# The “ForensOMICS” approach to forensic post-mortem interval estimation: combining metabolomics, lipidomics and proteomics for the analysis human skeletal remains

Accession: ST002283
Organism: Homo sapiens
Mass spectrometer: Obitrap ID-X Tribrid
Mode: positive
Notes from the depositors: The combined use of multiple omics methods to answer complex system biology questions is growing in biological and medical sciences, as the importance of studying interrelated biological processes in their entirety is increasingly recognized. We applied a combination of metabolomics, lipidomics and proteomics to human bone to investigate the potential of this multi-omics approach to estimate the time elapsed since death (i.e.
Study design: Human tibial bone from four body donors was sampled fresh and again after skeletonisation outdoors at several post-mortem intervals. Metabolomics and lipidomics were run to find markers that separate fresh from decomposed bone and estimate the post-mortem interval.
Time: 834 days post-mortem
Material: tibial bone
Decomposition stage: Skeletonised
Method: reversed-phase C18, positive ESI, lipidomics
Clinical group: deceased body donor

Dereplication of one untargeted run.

MsmsSpectrum(id=9053, precursor_charge="1+", ce=35, rt_seconds=873, precursor_mz=904.8328, peakList=[(605.5493,100,"C39H73O4+"),(603.5356,68,"C39H71O4+"),(133.0858,42),(887.6641,18),(604.5362,17),(177.1124,14),(341.3416,14,"C22H45O2+"),(581.5819,12),(427.4312,12,"C31H55+"),(297.3185,12),(232.2054,11,"C16H26N+"),(450.8593,11),(332.8742,11),(447.6558,10),(227.2575,10),(97.1011,10,"C7H13+"),(146.9201,9),(117.0908,9,"C6H13O2+")])
Interpretation: Ion C57H110NO6+, likely [M+NH4]+ of C57H106O6; structure open. Likely class: Glycerolipids. Estimated probability 1.00.

MsmsSpectrum(id=9099, precursor_charge="1+", ce=35, rt_seconds=878, precursor_mz=876.8010, peakList=[(577.5194,100,"C37H69O4+"),(603.5362,59,"C39H71O4+"),(133.0859,21),(456.0928,11),(603.4875,11),(177.1126,11),(267.1079,9),(176.1906,9),(234.7616,8),(199.0471,8),(173.1230,8),(124.0974,8),(131.8365,8),(115.1141,5),(94.0116,5)])
Interpretation: Ion C55H106NO6+, likely [M+NH4]+ of C55H102O6; structure open. Likely class: Glycerolipids. Estimated probability 0.92.

MsmsSpectrum(id=9115, precursor_charge="1+", ce=35, rt_seconds=879, precursor_mz=902.8177, peakList=[(603.5351,100,"C39H71O4+"),(601.5197,7,"C39H69O4+"),(605.5499,6,"C39H73O4+"),(95.0854,5,"C7H11+"),(265.2523,4,"C18H33O+"),(135.1167,4),(109.1009,3),(97.1011,2),(339.2916,2),(885.7900,2)])
Interpretation: [M+NH4]+ of TG 54:3, C57H104O6 (rule-based lipid annotation). Sum composition; the individual chains are not resolved.

MsmsSpectrum(id=9137, precursor_charge="1+", ce=35, rt_seconds=881, precursor_mz=988.9287, peakList=[(689.6447,100,"C45H85O4+"),(603.5358,49,"C39H71O4+"),(715.6595,17,"C47H87O4+"),(577.5179,14,"C37H69O4+"),(848.0689,10),(687.6315,9),(403.7571,9),(605.5461,9),(763.3127,9),(785.0642,9),(529.1913,9),(797.4282,8),(113.0889,7),(105.8550,6),(109.1015,6,"C8H13+"),(98.9319,4),(97.1010,4,"C7H13+"),(100.8652,4)])
Interpretation: [M+NH4]+ of TG 60:2, C63H118O6 (rule-based lipid annotation).

MsmsSpectrum(id=9146, precursor_charge="1+", ce=35, rt_seconds=882, precursor_mz=962.9117, peakList=[(689.6445,100,"C45H85O4+"),(663.6292,83,"C43H83O4+"),(577.5197,65,"C37H69O4+"),(661.6169,35),(693.0800,24),(583.9707,24),(387.3895,23),(332.6843,22),(185.1476,21),(873.2811,20),(280.8731,20),(123.9703,15),(122.1133,13),(119.9086,13),(111.0916,12),(103.0716,10)])
Interpretation: Level 3: TG 58:1 | C61H116O6 | [M+NH4]+.

MsmsSpectrum(id=9157, precursor_charge="1+", ce=35, rt_seconds=883, precursor_mz=876.8016, peakList=[(577.5195,100,"C37H69O4+"),(603.5347,63,"C39H71O4+"),(133.0860,21),(177.1124,19),(222.1436,11),(458.3943,11),(332.6891,9),(95.0853,9,"C7H11+"),(121.1014,9,"C9H13+"),(187.8789,9),(121.9782,8),(130.9488,8),(151.0803,7),(123.0202,7),(91.9582,5)])
Interpretation: Ion C55H106NO6+, likely [M+NH4]+ of C55H102O6; structure open. Estimated probability 0.94.

MsmsSpectrum(id=9158, precursor_charge="1+", ce=35, rt_seconds=883, precursor_mz=904.8314, peakList=[(133.0858,100),(605.5474,59),(887.6708,51),(603.5371,33),(177.1122,29),(402.3453,27),(341.3428,26),(289.7321,24),(868.0931,23),(286.9731,23),(387.6687,22),(439.8925,22),(315.8959,21),(210.7999,20),(97.1010,19,"C7H13+"),(117.0907,18,"C6H13O2+"),(128.9717,17),(125.0038,16)])
Interpretation: Lipid: TG 54:2 (C57H106O6, [M+NH4]+). Only the total of carbons and double bonds is known.

MsmsSpectrum(id=9159, precursor_charge="1+", ce=35, rt_seconds=884, precursor_mz=902.8176, peakList=[(603.5358,100,"C39H71O4+"),(605.5463,13),(133.0861,11),(782.9203,10),(140.8432,7),(157.1550,7),(227.1930,7),(210.9839,6),(183.1722,6),(109.1010,6,"C8H13+"),(153.0398,6,"C4H9O6+"),(105.9324,5),(95.0858,5,"C7H11+"),(100.0309,4)])
Interpretation: Ion C57H108NO6+, likely [M+NH4]+ of C57H104O6; structure open. Likely class: Glycerolipids. Estimated probability 0.94.

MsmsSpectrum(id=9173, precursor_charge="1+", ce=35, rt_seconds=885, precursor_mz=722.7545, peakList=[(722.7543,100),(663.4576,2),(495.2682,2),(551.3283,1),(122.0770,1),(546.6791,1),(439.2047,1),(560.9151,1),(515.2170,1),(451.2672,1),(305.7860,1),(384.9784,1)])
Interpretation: No confident match or formula.

MsmsSpectrum(id=9188, precursor_charge="1+", ce=35, rt_seconds=886, precursor_mz=876.8018, peakList=[(577.5190,100,"C37H69O4+"),(603.5347,82,"C39H71O4+"),(133.0860,40),(859.6349,22),(177.1125,20),(95.0854,18,"C7H11+"),(352.1143,16),(360.1084,16),(296.1680,15),(122.8728,11),(110.0298,9)])
Interpretation: Ion C55H106NO6+, likely [M+NH4]+ of C55H102O6; structure open. Likely class: Glycerolipids. Estimated probability 0.94.

MsmsSpectrum(id=9201, precursor_charge="1+", ce=35, rt_seconds=888, precursor_mz=902.8163, peakList=[(603.5350,100,"C39H71O4+"),(133.0857,11),(265.2525,8,"C18H33O+"),(902.8038,7),(636.1453,6),(658.7144,5),(601.5180,5,"C39H69O4+"),(521.7881,5),(895.0257,5),(177.1123,5),(404.8199,5),(492.2017,5),(95.0854,5,"C7H11+"),(524.0934,5),(162.8045,4),(97.1013,3),(109.9799,3)])
Interpretation: Level 3: TG 54:3 | C57H104O6 | [M+NH4]+.

MsmsSpectrum(id=9202, precursor_charge="1+", ce=35, rt_seconds=888, precursor_mz=904.8304, peakList=[(605.5493,100,"C39H73O4+"),(133.0857,57),(887.6659,47),(603.5341,47,"C39H71O4+"),(177.1116,38),(604.5427,20,"C39H72O4+•"),(818.7853,17),(341.3077,17,"C24H39N+•"),(526.1619,16),(341.3410,16,"C22H45O2+"),(117.0905,14,"C6H13O2+"),(97.1011,10,"C7H13+"),(95.0854,9,"C7H11+")])
Interpretation: Ion C57H110NO6+, likely [M+NH4]+ of C57H106O6; structure open. Estimated probability 0.90.

MsmsSpectrum(id=9213, precursor_charge="1+", ce=35, rt_seconds=889, precursor_mz=988.9263, peakList=[(689.6463,100,"C45H85O4+"),(603.5344,71,"C39H71O4+"),(918.0829,38),(717.6755,37,"C47H89O4+"),(423.1029,29),(941.4458,29),(289.2928,28),(434.0898,27),(287.0448,27),(165.9417,24),(185.1417,21),(122.0358,18,"C7H6O2+•"),(97.9757,18),(113.1255,16),(116.0620,16,"C9H8+•"),(108.9860,15)])
Interpretation: triacylglycerol; TG 60:2; C63H118O6; [M+NH4]+.

MsmsSpectrum(id=9225, precursor_charge="1+", ce=35, rt_seconds=890, precursor_mz=876.8006, peakList=[(577.5190,100,"C37H69O4+"),(603.5347,60,"C39H71O4+"),(133.0858,13),(95.0855,10,"C7H11+"),(876.8010,8,"precursor"),(859.6314,7),(97.1011,7,"C7H13+"),(177.1121,7),(721.4033,6),(121.1011,6,"C9H13+"),(678.5841,5),(537.2317,5),(369.7243,5),(265.2529,5,"C18H33O+"),(280.1685,5,"C19H22NO+"),(177.2130,5),(279.9376,4),(234.9348,4)])
Interpretation: Ion C55H106NO6+, likely [M+NH4]+ of C55H102O6; structure open. Estimated probability 0.95.

MsmsSpectrum(id=9226, precursor_charge="1+", ce=35, rt_seconds=890, precursor_mz=962.9125, peakList=[(689.6443,100,"C45H85O4+"),(691.6600,78,"C45H87O4+"),(577.5208,64,"C37H69O4+"),(663.6266,57,"C43H83O4+"),(914.9035,44),(703.8091,44),(308.3347,43),(641.8657,42),(539.6264,42),(855.3038,42),(323.6550,41),(576.3809,39),(247.1792,39),(341.1104,37),(555.1395,37),(279.2498,37),(392.3028,37),(305.0983,37)])
Interpretation: triacylglycerol; TG 58:1; C61H116O6; [M+NH4]+. Sum composition; the individual chains are not resolved.

MsmsSpectrum(id=9231, precursor_charge="1+", ce=35, rt_seconds=891, precursor_mz=475.4153, peakList=[(107.0491,100,"C7H7O+"),(149.0596,43,"C9H9O2+"),(163.1117,18,"C11H15O+"),(129.9751,15),(194.2480,14),(72.9553,13),(156.0847,13)])
Interpretation: Ion formula C31H55O3+; adduct and structure open. Likely class: Fatty Acyls. Estimated probability 1.00.

MsmsSpectrum(id=9242, precursor_charge="1+", ce=35, rt_seconds=892, precursor_mz=936.8969, peakList=[(663.6277,100,"C43H83O4+"),(551.5049,32,"C35H67O4+"),(398.0464,18),(175.9125,16),(154.1957,15),(123.9243,15),(162.8045,15),(133.0855,15),(194.8717,15),(195.1201,15),(116.1158,12),(95.0852,11,"C7H11+")])
Interpretation: Level 3: TG 56:0 | C59H114O6 | [M+NH4]+.

MsmsSpectrum(id=9251, precursor_charge="1+", ce=35, rt_seconds=892, precursor_mz=848.7697, peakList=[(549.4880,100,"C35H65O4+"),(575.5030,75,"C37H67O4+"),(577.5192,49,"C37H69O4+"),(186.0582,32),(603.5344,22,"C39H71O4+"),(133.0857,21),(89.0596,19),(177.1119,16),(551.5059,14),(95.0855,12,"C7H11+"),(690.9821,12),(339.2873,12),(792.6351,11),(477.5314,11),(344.2084,11),(540.9445,10),(334.2815,10),(174.2099,9)])
Interpretation: Level 3: TG 50:2 | C53H98O6 | [M+NH4]+.

MsmsSpectrum(id=9265, precursor_charge="1+", ce=35, rt_seconds=894, precursor_mz=902.8180, peakList=[(603.5348,100,"C39H71O4+"),(133.0858,10),(97.1011,5,"C7H13+"),(95.0856,5,"C7H11+"),(402.7119,5),(298.7697,5),(391.7614,4),(613.9323,4),(312.1002,4),(95.1224,2)])
Interpretation: triacylglycerol; TG 54:3; C57H104O6; [M+NH4]+.

MsmsSpectrum(id=9295, precursor_charge="1+", ce=35, rt_seconds=897, precursor_mz=902.8178, peakList=[(603.5332,100,"C39H71O4+"),(133.0858,21),(520.0037,17),(457.6907,17),(239.7646,16),(699.7043,16),(162.0890,14),(197.0150,14),(166.1355,13),(122.0206,11),(144.1412,11),(118.9069,10),(106.8793,10)])
Interpretation: Tentative composition C57H108NO6+.

MsmsSpectrum(id=9301, precursor_charge="1+", ce=35, rt_seconds=897, precursor_mz=876.8015, peakList=[(577.5201,100,"C37H69O4+"),(603.5348,50,"C39H71O4+"),(133.0862,23),(859.6372,19),(186.7772,8),(703.8839,7),(609.9280,7),(180.0146,6),(111.1165,6,"C8H15+"),(139.8782,5),(110.0493,5),(108.9482,5),(98.9622,4)])
Interpretation: Level 3: TG 52:2 | C55H102O6 | [M+NH4]+.
